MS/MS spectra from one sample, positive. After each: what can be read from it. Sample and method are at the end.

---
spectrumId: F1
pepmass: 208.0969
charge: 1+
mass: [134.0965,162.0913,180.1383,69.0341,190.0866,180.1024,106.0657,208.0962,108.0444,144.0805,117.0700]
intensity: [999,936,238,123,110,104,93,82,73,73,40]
ion: ["C9H12N+ loss of C2H2O3","C10H12NO+ loss of CH2O2",null,"C4H5O+","C11H12NO2+ loss of H2O","C10H14NO2+ loss of CO","C7H8N+","C11H14NO3+ (precursor)","C6H6NO+","C10H10N+ loss of CH2O2 + H2O","C9H9+ loss of C2H5NO3"]
Annotation: Composition C11H14NO3+; not identified further. RT = 2.5 min.
Structure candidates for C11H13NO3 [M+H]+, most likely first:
  CC(C)C1C(=O)OCc2ccc(C=O)n21 0.15
  none of these 0.85

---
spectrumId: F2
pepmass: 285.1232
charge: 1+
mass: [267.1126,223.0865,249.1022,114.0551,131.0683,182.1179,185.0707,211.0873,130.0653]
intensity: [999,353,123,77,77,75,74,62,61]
ion: ["C16H15N2O2+ loss of H2O","C14H11N2O+ loss of C2H6O2","C16H13N2O+ loss of 2 H2O","C5H8NO2+",null,null,"C11H9N2O+","C13H11N2O+ loss of C3H6O2","C9H8N+"]
Annotation: Ion C16H17N2O3+, likely [M+H]+ of C16H16N2O3; structure open. RT = 2.6 min

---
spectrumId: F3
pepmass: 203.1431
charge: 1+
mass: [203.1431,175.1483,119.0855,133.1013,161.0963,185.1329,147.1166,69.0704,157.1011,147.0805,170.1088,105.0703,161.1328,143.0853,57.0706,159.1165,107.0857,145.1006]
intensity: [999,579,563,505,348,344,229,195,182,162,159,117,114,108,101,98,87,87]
ion: ["C14H19O+ (precursor)","C13H19+ loss of CO","C9H11+ loss of C5H8O","C10H13+ loss of C4H6O","C11H13O+ loss of C3H6","C14H17+ loss of H2O","C11H15+ loss of C3H4O","C5H9+","C12H13+ loss of C2H6O","C10H11O+ loss of C4H8","C13H14+•","C8H9+ loss of C6H10O","C12H17+ loss of C2H2O","C11H11+ loss of C3H8O","C4H9+","C12H15+ loss of C2H4O","C8H11+ loss of C6H8O","C11H13+ loss of C3H6O"]
Annotation: Composition C14H19O+; not identified further. RT = 2.6 min

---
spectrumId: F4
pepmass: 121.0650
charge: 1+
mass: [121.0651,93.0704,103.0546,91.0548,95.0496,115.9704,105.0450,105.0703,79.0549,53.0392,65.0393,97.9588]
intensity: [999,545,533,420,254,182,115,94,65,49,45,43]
ion: ["C8H9O+ (precursor)","C7H9+ loss of CO","C8H7+ loss of H2O","C7H7+ loss of CH2O","C6H7O+ loss of C2H2",null,null,null,"C6H7+ loss of C2H2O","C4H5+ loss of C4H4O","C5H5+ loss of C3H4O",null]
Annotation: Composition C8H9O+; not identified further. RT = 2.7 min

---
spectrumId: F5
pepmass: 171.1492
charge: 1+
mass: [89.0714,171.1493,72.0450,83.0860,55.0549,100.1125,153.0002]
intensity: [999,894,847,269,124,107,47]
ion: ["C3H9N2O+ loss of C6H10","C9H19N2O+ (precursor)","C3H6NO+ loss of C6H13N","C6H11+ loss of C3H8N2O","C4H7+","C6H14N+ loss of C3H5NO",null]
Annotation: Ion C9H19N2O+, likely [M+H]+ of C9H18N2O; structure open. RT = 2.6 min.
Structure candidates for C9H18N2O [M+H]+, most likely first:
  3-Cyclohexyl-1,1-dimethylurea, CN(C)C(=O)NC1CCCCC1 0.28
  none of these 0.72

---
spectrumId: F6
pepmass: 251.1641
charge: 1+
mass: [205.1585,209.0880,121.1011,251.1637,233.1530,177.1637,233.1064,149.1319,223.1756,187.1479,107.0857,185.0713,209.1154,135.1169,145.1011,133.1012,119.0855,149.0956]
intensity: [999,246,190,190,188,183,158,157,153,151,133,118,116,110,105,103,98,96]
ion: ["C14H21O+ loss of CH2O2",null,"C9H13+","C15H23O3+ (precursor)",null,"C13H21+ loss of C2H2O3",null,"C11H17+",null,"C14H19+ loss of CH2O2 + H2O","C8H11+",null,null,"C10H15+","C11H13+","C10H13+","C9H11+","C10H13O+"]
Annotation: Ion C15H23O3+, likely [M+H]+ of C15H22O3; structure open. RT = 2.6 min

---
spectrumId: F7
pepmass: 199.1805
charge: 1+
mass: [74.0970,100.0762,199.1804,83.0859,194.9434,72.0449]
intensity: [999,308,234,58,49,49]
ion: ["C4H12N+","C5H10NO+ loss of C6H13N","C11H23N2O+ (precursor)","C6H11+",null,"C3H6NO+"]
Annotation: Ion C11H23N2O+, likely [M+H]+ of C11H22N2O; structure open. Class: Organic carbonic acids and derivatives. RT = 2.5 min.
Structure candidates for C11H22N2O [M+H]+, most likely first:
  3-cyclohexyl-1,1-diethylurea, CCN(CC)C(=O)NC1CCCCC1 0.20
  none of these 0.80

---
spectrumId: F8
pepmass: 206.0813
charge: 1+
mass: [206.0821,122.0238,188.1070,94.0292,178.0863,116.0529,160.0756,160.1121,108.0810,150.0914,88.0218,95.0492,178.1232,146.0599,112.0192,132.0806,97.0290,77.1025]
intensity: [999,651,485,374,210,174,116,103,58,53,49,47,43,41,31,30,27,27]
ion: ["C11H12NO3+ (precursor)","C6H4NO2+ loss of C5H8O",null,"C5H4NO+","C10H12NO2+ loss of CO",null,"C10H10NO+ loss of CH2O2",null,"C7H10N+ loss of C4H2O3","C9H12NO+ loss of C2O2",null,"C6H7O+",null,"C9H8NO+ loss of C2H4O2",null,"C9H10N+ loss of C2H2O3","C5H5O2+",null]
Annotation: Composition C11H12NO3+; not identified further. RT = 2.6 min

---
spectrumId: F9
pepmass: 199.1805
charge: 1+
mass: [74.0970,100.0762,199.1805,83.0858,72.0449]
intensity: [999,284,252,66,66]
ion: ["C4H12N+","C5H10NO+ loss of C6H13N","C11H23N2O+ (precursor)","C6H11+","C3H6NO+"]
Annotation: Ion C11H23N2O+, likely [M+H]+ of C11H22N2O; structure open. Class: Organic carbonic acids and derivatives. RT = 2.6 min.
Structure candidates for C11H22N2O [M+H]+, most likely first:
  3-cyclohexyl-1,1-diethylurea, CCN(CC)C(=O)NC1CCCCC1 0.20
  none of these 0.80

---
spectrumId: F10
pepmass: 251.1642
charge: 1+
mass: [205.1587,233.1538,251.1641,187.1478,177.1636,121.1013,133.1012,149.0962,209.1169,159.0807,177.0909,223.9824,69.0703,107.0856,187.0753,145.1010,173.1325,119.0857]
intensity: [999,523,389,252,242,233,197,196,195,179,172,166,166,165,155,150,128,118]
ion: ["C14H21O+ loss of CH2O2","C15H21O2+ loss of H2O","C15H23O3+ (precursor)","C14H19+ loss of CH2O2 + H2O","C13H21+ loss of C2H2O3","C9H13+","C10H13+","C10H13O+","C12H17O3+ loss of C3H6",null,"C11H13O2+ loss of C4H10O",null,"C5H9+","C8H11+",null,"C11H13+","C13H17+ loss of C2H6O3","C9H11+"]
Annotation: Ion C15H23O3+, likely [M+H]+ of C15H22O3; structure open. RT = 2.5 min.
Structure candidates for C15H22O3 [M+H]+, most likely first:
  Warburganal, CC1(C)CCCC2(C)C1CC=C(C=O)C2(O)C=O 0.40
  CC1CC(=O)C2C(C)(C)CCCC23C(=O)OCC13 0.06
  CC1=CC(=O)C2C(C)(C)CCCC2(C=O)C1CO 0.06
  none of these 0.48

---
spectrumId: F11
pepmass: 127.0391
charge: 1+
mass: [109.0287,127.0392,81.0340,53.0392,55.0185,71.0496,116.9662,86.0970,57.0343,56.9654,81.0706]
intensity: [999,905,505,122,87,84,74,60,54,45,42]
ion: ["C6H5O2+ loss of H2O","C6H7O3+ (precursor)","C5H5O+ loss of CH2O2","C4H5+ loss of C2H2O3","C3H3O+ loss of C3H4O2","C4H7O+ loss of C2O2",null,null,"C3H5O+ loss of C3H2O2",null,null]
Annotation: Composition C6H7O3+; not identified further. RT = 2.6 min

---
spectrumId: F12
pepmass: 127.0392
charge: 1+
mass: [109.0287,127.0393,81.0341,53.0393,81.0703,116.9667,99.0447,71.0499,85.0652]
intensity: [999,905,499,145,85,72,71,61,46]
ion: ["C6H5O2+ loss of H2O","C6H7O3+ (precursor)","C5H5O+ loss of CH2O2","C4H5+ loss of C2H2O3",null,null,"C5H7O2+ loss of CO","C4H7O+ loss of C2O2",null]
Annotation: Composition C6H7O3+; not identified further. RT = 2.5 min

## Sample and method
Organisms in the study include: Botrytis cinerea, Bacillus subtilis
Acquired on: Q Exactive HF
Preparation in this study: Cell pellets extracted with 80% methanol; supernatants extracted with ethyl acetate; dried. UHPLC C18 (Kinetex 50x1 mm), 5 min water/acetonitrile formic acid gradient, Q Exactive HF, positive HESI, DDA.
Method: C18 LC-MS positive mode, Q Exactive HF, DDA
Study: Botrytis-Bacillus - Interaction
